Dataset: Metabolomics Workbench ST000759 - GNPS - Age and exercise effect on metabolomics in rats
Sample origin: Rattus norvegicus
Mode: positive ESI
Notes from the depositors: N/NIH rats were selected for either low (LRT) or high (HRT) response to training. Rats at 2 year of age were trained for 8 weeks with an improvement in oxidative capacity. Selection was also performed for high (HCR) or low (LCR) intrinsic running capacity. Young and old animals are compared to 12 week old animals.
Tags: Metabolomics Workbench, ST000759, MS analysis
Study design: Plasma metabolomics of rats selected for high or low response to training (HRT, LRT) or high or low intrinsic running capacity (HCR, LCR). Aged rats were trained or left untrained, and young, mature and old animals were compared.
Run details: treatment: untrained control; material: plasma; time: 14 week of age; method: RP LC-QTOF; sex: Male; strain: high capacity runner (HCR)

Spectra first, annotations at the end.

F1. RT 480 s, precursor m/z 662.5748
203.177[5] | 269.224[7] | 287.238[13] "C20H31O+" | 339.291[14] "C21H39O3+" | 341.305[73] "C21H41O3+"
361.274[14] "C23H37O3+" | 627.531[35] "C41H71O4+ (loss of H2O + NH3)" | 645.546[32] "C41H73O5+ (loss of NH3)" | 662.573[100] "precursor"
F2. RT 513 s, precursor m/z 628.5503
313.274[5] "C19H37O3+" | 327.291[16] "C20H39O3+" | 341.303[12] "C21H41O3+" | 355.320[9] "C22H43O3+" | 383.320[20]
411.349[31] "C25H47O4+" | 439.377[14] "C27H51O4+" | 467.413[16] "C29H55O4+" | 593.554[66] | 628.555[100] "precursor"
F3. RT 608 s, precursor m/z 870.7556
267.211[3] "C20H27+" | 285.222[5] "C20H29O+" | 313.274[9] "C19H37O3+" | 549.488[21] "C35H65O4+" | 551.503[62] "C35H67O4+"
575.502[3] "C37H67O4+" | 597.488[36] "C39H65O4+" | 599.504[5] "C39H67O4+" | 853.729[19] "C55H97O6+ (loss of NH3)" | 870.753[100] "precursor"
F4. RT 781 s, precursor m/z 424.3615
88.113[12] | 89.061[8] | 102.128[6] | 133.086[17] | 239.149[82] "C10H23O6+"
337.227[6] | 339.157[17] | 366.109[5] | 407.339[35] "C22H47O6+ (loss of NH3)" | 424.364[100] "precursor"
F5. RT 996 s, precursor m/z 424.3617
88.113[12] | 89.060[8] | 102.129[4] | 133.085[14] | 239.149[72] "C10H23O6+"
259.976[4] | 337.223[5] | 339.158[10] | 407.338[36] "C22H47O6+ (loss of NH3)" | 424.364[100] "precursor"

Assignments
F1 (662.5748): [M+NH4]+ of DG 18:0_20:4, C41H72O5 (rule-based lipid annotation).
F2 (628.5503): triacylglycerol; TG 34:0; C37H70O6; [M+NH4]+.
F3 (870.7556): triacylglycerol; TG 52:5; C55H96O6; [M+NH4]+. Only the total of carbons and double bonds is known.
F4 (424.3615): Laureth-5, CCCCCCCCCCCCOCCOCCOCCOCCOCCO or a close isomer (C22H46O6, [M+NH4]+). Likely class: Organooxygen compounds.
Candidates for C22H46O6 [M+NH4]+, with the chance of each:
Laureth-5, CCCCCCCCCCCCOCCOCCOCCOCCOCCO: 37%
CCCCCCCCCCC(C)OCCOCCOCCOCCOCCO: 4%
none of these: 59%
F5 (424.3617): Laureth-5, CCCCCCCCCCCCOCCOCCOCCOCCOCCO or a close isomer (C22H46O6, [M+NH4]+). Likely class: Organooxygen compounds.
Candidates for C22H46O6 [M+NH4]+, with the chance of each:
Laureth-5, CCCCCCCCCCCCOCCOCCOCCOCCOCCO: 38%
CCCCCCCCCCC(C)OCCOCCOCCOCCOCCO: 4%
none of these: 58%
